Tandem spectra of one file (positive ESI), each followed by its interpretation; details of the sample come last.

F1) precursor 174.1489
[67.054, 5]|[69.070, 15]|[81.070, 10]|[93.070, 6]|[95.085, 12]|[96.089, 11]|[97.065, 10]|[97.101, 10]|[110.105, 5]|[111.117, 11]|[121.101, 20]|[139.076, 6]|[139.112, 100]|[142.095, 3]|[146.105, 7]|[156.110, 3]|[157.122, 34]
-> C9H20NO2+; most likely C9H16O2 as [M+NH4]+. No structure assigned. Estimated probability 0.97. Retention 17.4 min.
Ranked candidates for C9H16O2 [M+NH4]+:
  -Nonanolactone, CCCCCC1CCC(=O)O1 (0.19)
  3-Methyl-4-octanolide, CCCCC1OC(=O)CC1C (0.11)
  6-methyl-6-propyloxan-2-one, CCCC1(C)CCCC(=O)O1 (0.07)
  6,6-diethyloxan-2-one, CCC1(CC)CCCC(=O)O1 (0.06)
  4-methyl-4-pentyloxetan-2-one, CCCCCC1(C)CC(=O)O1 (0.04)
  something else (0.53)
Annotated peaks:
  m/z 157.122 C9H17O2+ loss of NH3
  m/z 139.112 C9H15O+ loss of H2O + NH3
  m/z 121.101 C9H13+ loss of 2 H2O + NH3
  m/z 111.117 C8H15+ loss of CH5NO2
  m/z 97.101 C7H13+ loss of C2H7NO2
  m/z 97.065 C6H9O+ loss of C3H11NO
  m/z 95.085 C7H11+ loss of C2H9NO2
  m/z 93.070 C7H9+ loss of C2H11NO2
  m/z 81.070 C6H9+ loss of C3H11NO2
  m/z 69.070 C5H9+
  m/z 67.054 C5H7+

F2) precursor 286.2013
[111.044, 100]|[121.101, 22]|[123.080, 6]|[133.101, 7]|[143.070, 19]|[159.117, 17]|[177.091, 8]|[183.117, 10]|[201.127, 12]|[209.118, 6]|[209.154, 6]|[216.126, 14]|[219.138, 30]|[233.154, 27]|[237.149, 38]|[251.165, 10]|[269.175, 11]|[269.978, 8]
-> Ion formula C15H28NO4+; adduct and structure open. Estimated probability 1.00. Retention 17.5 min.
Annotated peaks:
  m/z 269.175 C15H25O4+ loss of NH3
  m/z 251.165 C15H23O3+ loss of H2O + NH3
  m/z 237.149 C14H21O3+ loss of CH7NO
  m/z 233.154 C15H21O2+ loss of 2 H2O + NH3
  m/z 219.138 C14H19O2+ loss of CH9NO2
  m/z 209.154 C13H21O2+ loss of C2H7NO2
  m/z 209.118 C12H17O3+ loss of C3H11NO
  m/z 201.127 C14H17O+ loss of CH11NO3
  m/z 183.117 C14H15+
  m/z 159.117 C12H15+
  m/z 143.070 C7H11O3+
  m/z 133.101 C10H13+
  m/z 123.080 C8H11O+
  m/z 121.101 C9H13+
  m/z 111.044 C6H7O2+

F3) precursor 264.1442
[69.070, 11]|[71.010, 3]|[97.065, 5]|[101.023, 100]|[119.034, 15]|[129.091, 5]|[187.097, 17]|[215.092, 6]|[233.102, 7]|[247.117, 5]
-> Ion formula C11H22NO6+; adduct and structure open. Estimated probability 1.00. Retention 17.5 min.
Annotated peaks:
  m/z 247.117 C11H19O6+ loss of NH3
  m/z 233.102 C10H17O6+ loss of CH5N
  m/z 215.092 C10H15O5+ loss of CH7NO
  m/z 187.097 C9H15O4+ loss of C2H7NO2
  m/z 129.091 C7H13O2+
  m/z 119.034 C4H7O4+
  m/z 101.023 C4H5O3+
  m/z 97.065 C6H9O+
  m/z 69.070 C5H9+

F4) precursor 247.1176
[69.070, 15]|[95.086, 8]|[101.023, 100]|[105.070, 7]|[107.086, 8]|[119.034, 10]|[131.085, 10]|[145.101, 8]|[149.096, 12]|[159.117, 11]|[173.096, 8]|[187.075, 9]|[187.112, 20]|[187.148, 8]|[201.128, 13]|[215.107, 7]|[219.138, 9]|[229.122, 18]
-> C11H19O6+; most likely C11H18O6 as [M+H]+. No structure assigned. Estimated probability 0.91. Retention 17.5 min.
Annotated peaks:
  m/z 149.096 C10H13O+ loss of CH6O5
  m/z 131.085 C10H11+
  m/z 119.034 C4H7O4+
  m/z 107.086 C8H11+
  m/z 105.070 C8H9+
  m/z 101.023 C4H5O3+
  m/z 95.086 C7H11+
  m/z 69.070 C5H9+

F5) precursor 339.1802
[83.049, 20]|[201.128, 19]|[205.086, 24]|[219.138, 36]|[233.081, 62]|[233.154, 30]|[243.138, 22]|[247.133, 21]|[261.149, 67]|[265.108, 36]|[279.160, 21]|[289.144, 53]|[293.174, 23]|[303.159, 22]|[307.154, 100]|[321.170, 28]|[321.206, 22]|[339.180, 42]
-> C18H27O6+; most likely C18H26O6 as [M+H]+. No structure assigned. Estimated probability 0.89. Retention 17.5 min.
Annotated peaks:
  m/z 339.180 C18H27O6+ (precursor)
  m/z 321.170 C18H25O5+ loss of H2O
  m/z 307.154 C17H23O5+ loss of CH4O
  m/z 303.159 C18H23O4+ loss of 2 H2O
  m/z 293.174 C17H25O4+ loss of CH2O2
  m/z 289.144 C17H21O4+ loss of CH6O2
  m/z 279.160 C16H23O4+ loss of C2H4O2
  m/z 265.108 C14H17O5+ loss of C4H10O
  m/z 261.149 C16H21O3+ loss of C2H6O3
  m/z 247.133 C15H19O3+ loss of C3H8O3
  m/z 243.138 C16H19O2+ loss of C2H8O4
  m/z 233.154 C15H21O2+
  m/z 219.138 C14H19O2+
  m/z 205.086 C12H13O3+
  m/z 201.128 C14H17O+
  m/z 83.049 C5H7O+

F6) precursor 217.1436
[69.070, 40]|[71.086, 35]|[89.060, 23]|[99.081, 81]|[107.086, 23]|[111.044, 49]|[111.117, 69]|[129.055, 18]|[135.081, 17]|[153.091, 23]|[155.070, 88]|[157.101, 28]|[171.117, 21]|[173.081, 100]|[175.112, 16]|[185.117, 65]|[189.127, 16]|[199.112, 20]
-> C11H21O4+; most likely C11H20O4 as [M+H]+. No structure assigned. Estimated probability 0.94. Retention 17.5 min.
Annotated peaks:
  m/z 185.117 C10H17O3+ loss of CH4O
  m/z 173.081 C8H13O4+ loss of C3H8
  m/z 155.070 C8H11O3+ loss of C3H10O
  m/z 153.091 C9H13O2+ loss of C2H8O2
  m/z 135.081 C9H11O+ loss of C2H10O3
  m/z 129.055 C6H9O3+ loss of C5H12O
  m/z 111.117 C8H15+
  m/z 111.044 C6H7O2+
  m/z 107.086 C8H11+
  m/z 99.081 C6H11O+
  m/z 89.060 C4H9O2+
  m/z 71.086 C5H11+
  m/z 69.070 C5H9+

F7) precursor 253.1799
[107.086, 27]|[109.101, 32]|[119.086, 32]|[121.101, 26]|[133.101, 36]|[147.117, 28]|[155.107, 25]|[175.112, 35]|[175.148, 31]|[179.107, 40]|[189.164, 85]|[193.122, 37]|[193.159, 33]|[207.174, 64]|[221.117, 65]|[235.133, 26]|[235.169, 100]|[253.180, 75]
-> C15H25O3+; most likely C15H24O3 as [M+H]+. No structure assigned. Estimated probability 0.91. Retention 17.5 min.
Annotated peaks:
  m/z 253.180 C15H25O3+ (precursor)
  m/z 235.169 C15H23O2+ loss of H2O
  m/z 207.174 C14H23O+ loss of CH2O2
  m/z 193.159 C13H21O+ loss of C2H4O2
  m/z 193.122 C12H17O2+ loss of C3H8O
  m/z 189.164 C14H21+ loss of CH2O2 + H2O
  m/z 179.107 C11H15O2+ loss of C4H10O
  m/z 175.148 C13H19+ loss of C2H6O3
  m/z 175.112 C12H15O+ loss of C3H10O2
  m/z 155.107 C9H15O2+ loss of C6H10O
  m/z 147.117 C11H15+
  m/z 133.101 C10H13+
  m/z 121.101 C9H13+
  m/z 119.086 C9H11+
  m/z 109.101 C8H13+
  m/z 107.086 C8H11+

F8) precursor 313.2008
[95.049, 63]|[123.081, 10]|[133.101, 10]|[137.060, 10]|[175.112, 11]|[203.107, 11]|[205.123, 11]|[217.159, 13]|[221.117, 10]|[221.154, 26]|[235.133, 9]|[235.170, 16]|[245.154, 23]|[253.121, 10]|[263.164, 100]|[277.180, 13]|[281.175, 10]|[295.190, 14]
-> Ion formula C17H29O5+; adduct and structure open. Estimated probability 0.96. Retention 17.6 min.
Annotated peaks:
  m/z 295.190 C17H27O4+ loss of H2O
  m/z 281.175 C16H25O4+ loss of CH4O
  m/z 277.180 C17H25O3+ loss of 2 H2O
  m/z 263.164 C16H23O3+ loss of CH6O2
  m/z 245.154 C16H21O2+ loss of CH8O3
  m/z 235.170 C15H23O2+ loss of C2H6O3
  m/z 235.133 C14H19O3+ loss of C3H10O2
  m/z 221.154 C14H21O2+ loss of C3H8O3
  m/z 217.159 C15H21O+ loss of C2H8O4
  m/z 137.060 C8H9O2+
  m/z 133.101 C10H13+
  m/z 123.081 C8H11O+
  m/z 95.049 C6H7O+

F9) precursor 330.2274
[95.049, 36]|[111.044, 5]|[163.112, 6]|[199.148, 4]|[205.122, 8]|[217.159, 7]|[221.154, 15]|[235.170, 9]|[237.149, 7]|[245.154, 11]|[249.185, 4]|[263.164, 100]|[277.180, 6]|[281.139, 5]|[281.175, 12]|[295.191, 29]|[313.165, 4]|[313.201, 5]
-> Ion formula C17H32NO5+; adduct and structure open. Estimated probability 1.00. Retention 17.6 min.
Annotated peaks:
  m/z 313.201 C17H29O5+ loss of NH3
  m/z 295.191 C17H27O4+ loss of H2O + NH3
  m/z 281.175 C16H25O4+ loss of CH7NO
  m/z 277.180 C17H25O3+ loss of 2 H2O + NH3
  m/z 263.164 C16H23O3+ loss of CH9NO2
  m/z 245.154 C16H21O2+ loss of CH11NO3
  m/z 237.149 C14H21O3+ loss of C3H11NO2
  m/z 235.170 C15H23O2+ loss of C2H9NO3
  m/z 221.154 C14H21O2+
  m/z 217.159 C15H21O+
  m/z 199.148 C15H19+
  m/z 163.112 C11H15O+
  m/z 111.044 C6H7O2+
  m/z 95.049 C6H7O+

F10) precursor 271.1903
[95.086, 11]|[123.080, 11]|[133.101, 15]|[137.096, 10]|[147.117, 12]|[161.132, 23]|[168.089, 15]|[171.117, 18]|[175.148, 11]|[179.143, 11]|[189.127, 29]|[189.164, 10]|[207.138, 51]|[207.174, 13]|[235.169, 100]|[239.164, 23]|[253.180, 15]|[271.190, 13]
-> Ion formula C15H27O4+; adduct and structure open. Estimated probability 1.00. Retention 17.6 min.
Annotated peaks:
  m/z 271.190 C15H27O4+ (precursor)
  m/z 253.180 C15H25O3+ loss of H2O
  m/z 239.164 C14H23O3+ loss of CH4O
  m/z 235.169 C15H23O2+ loss of 2 H2O
  m/z 207.174 C14H23O+ loss of CH2O2 + H2O
  m/z 207.138 C13H19O2+ loss of C2H8O2
  m/z 189.164 C14H21+ loss of CH6O4
  m/z 189.127 C13H17O+ loss of C2H10O3
  m/z 179.143 C12H19O+ loss of C3H8O3
  m/z 175.148 C13H19+ loss of C2H8O4
  m/z 171.117 C13H15+
  m/z 161.132 C12H17+
  m/z 147.117 C11H15+
  m/z 137.096 C9H13O+
  m/z 133.101 C10H13+
  m/z 123.080 C8H11O+
  m/z 95.086 C7H11+

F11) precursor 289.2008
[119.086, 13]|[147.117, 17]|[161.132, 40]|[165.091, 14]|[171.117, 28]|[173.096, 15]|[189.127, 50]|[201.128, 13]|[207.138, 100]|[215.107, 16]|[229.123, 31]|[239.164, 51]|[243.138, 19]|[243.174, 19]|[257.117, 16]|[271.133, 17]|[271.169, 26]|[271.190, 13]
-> C15H29O5+; most likely C15H28O5 as [M+H]+. No structure assigned. Estimated probability 0.97. Retention 17.6 min.
Annotated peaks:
  m/z 271.190 C15H27O4+ loss of H2O
  m/z 239.164 C14H23O3+ loss of CH6O2
  m/z 207.138 C13H19O2+ loss of C2H10O3
  m/z 201.128 C14H17O+ loss of CH12O4
  m/z 189.127 C13H17O+
  m/z 173.096 C12H13O+
  m/z 171.117 C13H15+
  m/z 161.132 C12H17+
  m/z 147.117 C11H15+
  m/z 119.086 C9H11+

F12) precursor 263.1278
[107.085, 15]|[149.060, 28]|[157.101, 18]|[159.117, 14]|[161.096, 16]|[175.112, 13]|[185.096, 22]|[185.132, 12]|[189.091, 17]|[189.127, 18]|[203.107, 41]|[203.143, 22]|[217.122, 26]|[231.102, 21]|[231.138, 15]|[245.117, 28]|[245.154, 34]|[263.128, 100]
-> Ion formula C15H19O4+; adduct and structure open. Estimated probability 1.00. Retention 17.7 min.
Annotated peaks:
  m/z 263.128 C15H19O4+ (precursor)
  m/z 245.117 C15H17O3+ loss of H2O
  m/z 231.102 C14H15O3+ loss of CH4O
  m/z 217.122 C14H17O2+ loss of CH2O2
  m/z 203.107 C13H15O2+ loss of C2H4O2
  m/z 189.127 C13H17O+ loss of C2H2O3
  m/z 189.091 C12H13O2+ loss of C3H6O2
  m/z 185.132 C14H17+ loss of CH2O4
  m/z 185.096 C13H13O+ loss of C2H6O3
  m/z 175.112 C12H15O+ loss of C3H4O3
  m/z 161.096 C11H13O+
  m/z 159.117 C12H15+
  m/z 157.101 C12H13+
  m/z 149.060 C9H9O2+
  m/z 107.085 C8H11+

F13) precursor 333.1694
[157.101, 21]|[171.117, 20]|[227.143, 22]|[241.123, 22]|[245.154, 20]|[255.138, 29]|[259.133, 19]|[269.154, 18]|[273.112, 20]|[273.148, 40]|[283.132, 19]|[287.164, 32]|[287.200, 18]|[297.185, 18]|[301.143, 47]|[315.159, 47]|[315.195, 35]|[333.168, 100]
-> Ion formula C19H25O5+; adduct and structure open. Estimated probability 1.00. Retention 17.7 min.
Annotated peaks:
  m/z 333.168 C19H25O5+ (precursor)
  m/z 315.159 C19H23O4+ loss of H2O
  m/z 301.143 C18H21O4+ loss of CH4O
  m/z 287.164 C18H23O3+ loss of CH2O2
  m/z 283.132 C18H19O3+ loss of CH6O2
  m/z 273.148 C17H21O3+ loss of C2H4O2
  m/z 273.112 C16H17O4+ loss of C3H8O
  m/z 269.154 C18H21O2+ loss of CH2O2 + H2O
  m/z 259.133 C16H19O3+ loss of C3H6O2
  m/z 255.138 C17H19O2+ loss of C2H6O3
  m/z 245.154 C16H21O2+ loss of C3H4O3
  m/z 241.123 C16H17O2+ loss of C3H8O3
  m/z 227.143 C16H19O+
  m/z 171.117 C13H15+
  m/z 157.101 C12H13+

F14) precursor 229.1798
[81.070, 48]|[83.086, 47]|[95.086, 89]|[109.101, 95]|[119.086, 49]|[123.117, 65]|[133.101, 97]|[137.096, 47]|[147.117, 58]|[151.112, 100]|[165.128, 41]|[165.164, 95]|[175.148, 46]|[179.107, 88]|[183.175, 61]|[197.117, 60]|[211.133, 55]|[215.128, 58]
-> C13H25O3+; most likely C13H24O3 as [M+H]+. No structure assigned. Estimated probability 0.96. Retention 17.7 min.
Annotated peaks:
  m/z 183.175 C12H23O+ loss of CH2O2
  m/z 175.148 C13H19+ loss of 3 H2O
  m/z 165.164 C12H21+ loss of CH2O2 + H2O
  m/z 165.128 C11H17O+ loss of C2H8O2
  m/z 151.112 C10H15O+ loss of C3H10O2
  m/z 147.117 C11H15+ loss of C2H10O3
  m/z 133.101 C10H13+ loss of C3H12O3
  m/z 123.117 C9H15+
  m/z 119.086 C9H11+
  m/z 109.101 C8H13+
  m/z 95.086 C7H11+
  m/z 83.086 C6H11+
  m/z 81.070 C6H9+

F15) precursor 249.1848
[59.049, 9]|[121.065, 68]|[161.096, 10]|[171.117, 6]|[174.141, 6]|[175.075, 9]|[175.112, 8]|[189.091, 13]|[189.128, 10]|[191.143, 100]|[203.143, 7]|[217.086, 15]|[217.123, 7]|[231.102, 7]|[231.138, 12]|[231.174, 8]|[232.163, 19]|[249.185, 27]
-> Ion formula C16H25O2+; adduct and structure open. Estimated probability 0.99. Retention 17.7 min.
Annotated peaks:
  m/z 249.185 C16H25O2+ (precursor)
  m/z 231.174 C16H23O+ loss of H2O
  m/z 203.143 C14H19O+ loss of C2H6O
  m/z 191.143 C13H19O+ loss of C3H6O
  m/z 189.128 C13H17O+ loss of C3H8O
  m/z 175.112 C12H15O+ loss of C4H10O
  m/z 171.117 C13H15+ loss of C3H10O2
  m/z 161.096 C11H13O+ loss of C5H12O
  m/z 121.065 C8H9O+
  m/z 59.049 C3H7O+

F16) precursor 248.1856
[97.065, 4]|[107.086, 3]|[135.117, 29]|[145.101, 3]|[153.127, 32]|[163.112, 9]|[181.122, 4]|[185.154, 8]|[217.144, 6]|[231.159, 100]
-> C12H26NO4+; most likely C12H22O4 as [M+NH4]+. No structure assigned. Estimated probability 0.99. Retention 17.7 min.
Ranked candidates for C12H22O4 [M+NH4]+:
  Dodecanedioic acid, O=C(O)CCCCCCCCCCC(=O)O (0.30)
  11-methoxy-11-oxoundecanoic acid, COC(=O)CCCCCCCCCC(=O)O (0.28)
  something else (0.42)
Annotated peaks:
  m/z 231.159 C12H23O4+ loss of NH3
  m/z 217.144 C11H21O4+ loss of CH5N
  m/z 185.154 C11H21O2+ loss of CH5NO2
  m/z 181.122 C11H17O2+ loss of CH9NO2
  m/z 163.112 C11H15O+ loss of CH11NO3
  m/z 153.127 C10H17O+ loss of C2H9NO3
  m/z 135.117 C10H15+

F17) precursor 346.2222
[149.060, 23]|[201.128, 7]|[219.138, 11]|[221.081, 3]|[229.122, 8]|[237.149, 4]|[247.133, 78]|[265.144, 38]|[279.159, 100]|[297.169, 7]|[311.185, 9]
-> C17H32NO6+; most likely C17H28O6 as [M+NH4]+. No structure assigned. Estimated probability 0.95. Retention 17.7 min.
Annotated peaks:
  m/z 311.185 C17H27O5+ loss of H2O + NH3
  m/z 297.169 C16H25O5+ loss of CH7NO
  m/z 279.159 C16H23O4+ loss of CH9NO2
  m/z 265.144 C15H21O4+ loss of C2H11NO2
  m/z 247.133 C15H19O3+ loss of C2H13NO3
  m/z 229.122 C15H17O2+
  m/z 219.138 C14H19O2+
  m/z 201.128 C14H17O+
  m/z 149.060 C9H9O2+

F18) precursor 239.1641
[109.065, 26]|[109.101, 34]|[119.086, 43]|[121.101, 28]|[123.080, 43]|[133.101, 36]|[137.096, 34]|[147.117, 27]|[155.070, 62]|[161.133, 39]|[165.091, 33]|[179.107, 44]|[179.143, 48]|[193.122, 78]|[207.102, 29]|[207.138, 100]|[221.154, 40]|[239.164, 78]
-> Ion formula C14H23O3+; adduct and structure open. Estimated probability 1.00. Retention 17.7 min.
Annotated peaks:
  m/z 239.164 C14H23O3+ (precursor)
  m/z 221.154 C14H21O2+ loss of H2O
  m/z 207.138 C13H19O2+ loss of CH4O
  m/z 193.122 C12H17O2+ loss of C2H6O
  m/z 179.143 C12H19O+ loss of C2H4O2
  m/z 179.107 C11H15O2+ loss of C3H8O
  m/z 165.091 C10H13O2+ loss of C4H10O
  m/z 161.133 C12H17+ loss of C2H6O3
  m/z 155.070 C8H11O3+ loss of C6H12
  m/z 147.117 C11H15+ loss of C3H8O3
  m/z 137.096 C9H13O+
  m/z 133.101 C10H13+
  m/z 123.080 C8H11O+
  m/z 121.101 C9H13+
  m/z 119.086 C9H11+
  m/z 109.101 C8H13+
  m/z 109.065 C7H9O+

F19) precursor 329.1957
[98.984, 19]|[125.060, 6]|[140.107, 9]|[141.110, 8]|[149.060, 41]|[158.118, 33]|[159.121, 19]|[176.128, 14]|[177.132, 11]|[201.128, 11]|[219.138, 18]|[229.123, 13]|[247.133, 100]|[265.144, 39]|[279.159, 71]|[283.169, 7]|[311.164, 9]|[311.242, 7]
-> C17H29O6+; most likely C17H28O6 as [M+H]+. No structure assigned. Estimated probability 0.92. Retention 17.7 min.
Annotated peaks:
  m/z 279.159 C16H23O4+ loss of CH6O2
  m/z 265.144 C15H21O4+ loss of C2H8O2
  m/z 247.133 C15H19O3+ loss of C2H10O3
  m/z 229.123 C15H17O2+
  m/z 219.138 C14H19O2+
  m/z 201.128 C14H17O+
  m/z 149.060 C9H9O2+
  m/z 125.060 C7H9O2+

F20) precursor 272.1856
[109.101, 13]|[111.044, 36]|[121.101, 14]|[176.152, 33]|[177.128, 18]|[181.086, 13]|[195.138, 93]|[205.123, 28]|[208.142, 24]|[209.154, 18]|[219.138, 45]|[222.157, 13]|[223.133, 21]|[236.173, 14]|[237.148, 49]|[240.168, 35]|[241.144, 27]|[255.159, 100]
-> C14H26NO4+; most likely C14H22O4 as [M+NH4]+. No structure assigned. Estimated probability 0.99. Retention 17.7 min.
Annotated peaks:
  m/z 255.159 C14H23O4+ loss of NH3
  m/z 241.144 C13H21O4+ loss of CH5N
  m/z 237.148 C14H21O3+ loss of H2O + NH3
  m/z 223.133 C13H19O3+ loss of CH7NO
  m/z 219.138 C14H19O2+ loss of 2 H2O + NH3
  m/z 209.154 C13H21O2+ loss of CH5NO2
  m/z 205.123 C13H17O2+ loss of CH9NO2
  m/z 195.138 C12H19O2+ loss of C2H7NO2
  m/z 177.128 C12H17O+ loss of C2H9NO3
  m/z 121.101 C9H13+
  m/z 111.044 C6H7O2+
  m/z 109.101 C8H13+

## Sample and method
Listed for the study as a whole: Synechococcus, environmental samples
Acquired on: Q Exactive HF
Preparation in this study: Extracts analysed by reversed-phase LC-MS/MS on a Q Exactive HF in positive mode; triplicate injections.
Method: positive mode LC-MS/MS, Q Exactive HF
Project: DOM Interlab-LCMS 2021 - Lab24
Repository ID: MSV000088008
